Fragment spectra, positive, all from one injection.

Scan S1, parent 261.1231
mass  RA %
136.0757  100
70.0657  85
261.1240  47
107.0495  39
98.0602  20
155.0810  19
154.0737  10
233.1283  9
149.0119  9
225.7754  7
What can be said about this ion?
Level 2: cyclo(tyrosyl-prolyl) | C14H16N2O3 | [M+H]+ | O=C1C(Cc2ccc(O)cc2)N=C(O)C2CCCN12. (Organic acids and derivatives > Carboxylic acids and derivatives). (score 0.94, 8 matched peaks). Observed at 147 s.
Peak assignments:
70.0657 C4H8N+ pyrrolinium (proline/pyrrolidine immonium)
98.0602 C5H8NO+
107.0495 C7H7O+ hydroxybenzyl
136.0757 C8H10NO+ tyrosine immonium
155.0810 C7H11N2O2+ from *C1N=C(O)C2CCCN2C1=O
233.1283 C13H17N2O2+ (loss of CO)
261.1240 precursor

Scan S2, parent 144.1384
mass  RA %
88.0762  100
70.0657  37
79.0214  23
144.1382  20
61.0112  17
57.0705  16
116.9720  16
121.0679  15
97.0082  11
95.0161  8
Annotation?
Likely formula C8H17NO ([M+H]+, ion C8H18NO+). Observed at 148 s.
Peak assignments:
57.0705 C4H9+ (loss of C4H9NO)
70.0657 C4H8N+ (loss of C4H10O)
88.0762 C4H10NO+ (loss of C4H8)
144.1382 precursor

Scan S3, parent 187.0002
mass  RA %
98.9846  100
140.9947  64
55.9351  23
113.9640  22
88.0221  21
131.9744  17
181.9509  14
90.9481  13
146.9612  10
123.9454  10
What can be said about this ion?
Likely formula C3H7O7P ([M+H]+, ion C3H8O7P+). Observed at 149 s.
Candidates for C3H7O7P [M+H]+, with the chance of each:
3-phosphoglyceric acid, O=C(O)C(O)COP(=O)(O)O: 0.42
2-phosphoglyceric acid, O=C(O)C(CO)OP(=O)(O)O: 0.12
none of these: 0.46
Peak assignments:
98.9846 H4O4P+ (loss of C3H4O3)
140.9947 C2H6O5P+ (loss of CH2O2)

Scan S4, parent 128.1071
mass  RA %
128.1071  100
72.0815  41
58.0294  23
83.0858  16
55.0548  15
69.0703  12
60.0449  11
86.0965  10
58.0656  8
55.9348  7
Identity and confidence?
Ion formula C7H14NO+; adduct and structure open. Observed at 150 s.
Peak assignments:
55.0548 C4H7+ (loss of C3H7NO)
58.0294 C2H4NO+ (loss of C5H10)
58.0656 C3H8N+ (loss of C4H6O)
60.0449 C2H6NO+ (loss of C5H8)
69.0703 C5H9+ (loss of C2H5NO)
72.0815 C4H10N+ (loss of C3H4O)
83.0858 C6H11+ (loss of CH3NO)
86.0965 C5H12N+ (loss of C2H2O)
128.1071 precursor

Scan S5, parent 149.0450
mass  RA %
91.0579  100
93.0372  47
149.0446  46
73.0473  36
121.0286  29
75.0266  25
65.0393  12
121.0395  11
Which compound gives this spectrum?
No confident match or formula. Observed at 150 s.

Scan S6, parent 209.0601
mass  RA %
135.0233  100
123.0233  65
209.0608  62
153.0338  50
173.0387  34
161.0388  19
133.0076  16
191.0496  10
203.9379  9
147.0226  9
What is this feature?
Formula only (level 4): ion C14H9O2+; adduct uncertain. Observed at 151 s.

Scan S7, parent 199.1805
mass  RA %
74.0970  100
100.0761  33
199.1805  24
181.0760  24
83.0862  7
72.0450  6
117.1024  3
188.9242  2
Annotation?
Likely formula C11H22N2O ([M+H]+, ion C11H23N2O+). Likely class: Organic carbonic acids and derivatives. Observed at 152 s.
Candidates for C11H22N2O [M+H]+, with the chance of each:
3-cyclohexyl-1,1-diethylurea, CCN(CC)C(=O)NC1CCCCC1: 0.20
none of these: 0.80
Peak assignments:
72.0450 C3H6NO+
74.0970 C4H12N+
83.0862 C6H11+
100.0761 C5H10NO+ (loss of C6H13N)
199.1805 precursor

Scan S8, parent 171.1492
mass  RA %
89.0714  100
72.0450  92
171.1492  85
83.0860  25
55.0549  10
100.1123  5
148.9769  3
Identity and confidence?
Likely formula C9H18N2O ([M+H]+, ion C9H19N2O+). Observed at 152 s.
Candidates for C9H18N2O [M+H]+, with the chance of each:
3-Cyclohexyl-1,1-dimethylurea, CN(C)C(=O)NC1CCCCC1: 0.28
none of these: 0.72
Peak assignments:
55.0549 C4H7+
72.0450 C3H6NO+ (loss of C6H13N)
83.0860 C6H11+ (loss of C3H8N2O)
89.0714 C3H9N2O+ (loss of C6H10)
100.1123 C6H14N+ (loss of C3H5NO)
171.1492 precursor

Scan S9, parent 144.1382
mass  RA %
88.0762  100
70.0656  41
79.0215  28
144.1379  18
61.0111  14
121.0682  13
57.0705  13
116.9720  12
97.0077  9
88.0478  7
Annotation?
Likely formula C8H17NO ([M+H]+, ion C8H18NO+). Observed at 153 s.
Peak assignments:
57.0705 C4H9+ (loss of C4H9NO)
70.0656 C4H8N+ (loss of C4H10O)
88.0762 C4H10NO+ (loss of C4H8)
144.1379 precursor

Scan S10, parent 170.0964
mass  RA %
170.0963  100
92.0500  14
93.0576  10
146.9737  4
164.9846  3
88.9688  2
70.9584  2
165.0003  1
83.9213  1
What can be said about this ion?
Ion formula C12H12N+; adduct and structure open. Likely class: Benzene and substituted derivatives. Observed at 154 s.
Peak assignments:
92.0500 C6H6N+ (loss of C6H6)
93.0576 C6H7N+•
170.0963 precursor

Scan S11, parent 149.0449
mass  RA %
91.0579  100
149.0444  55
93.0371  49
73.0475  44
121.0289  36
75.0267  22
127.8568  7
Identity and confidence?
Unknown. Observed at 156 s.

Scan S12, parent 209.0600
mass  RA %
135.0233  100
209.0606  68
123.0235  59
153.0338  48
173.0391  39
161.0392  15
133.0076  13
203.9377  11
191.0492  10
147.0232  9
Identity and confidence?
The ion is best explained as C14H9O2+. Observed at 157 s.

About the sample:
Organism or sample type: Escherichia coli
MS platform: Q Exactive HF
Preparation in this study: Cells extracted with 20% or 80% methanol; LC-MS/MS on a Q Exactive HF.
Genotype: cutA deletion
Extract: 80% methanol
Study: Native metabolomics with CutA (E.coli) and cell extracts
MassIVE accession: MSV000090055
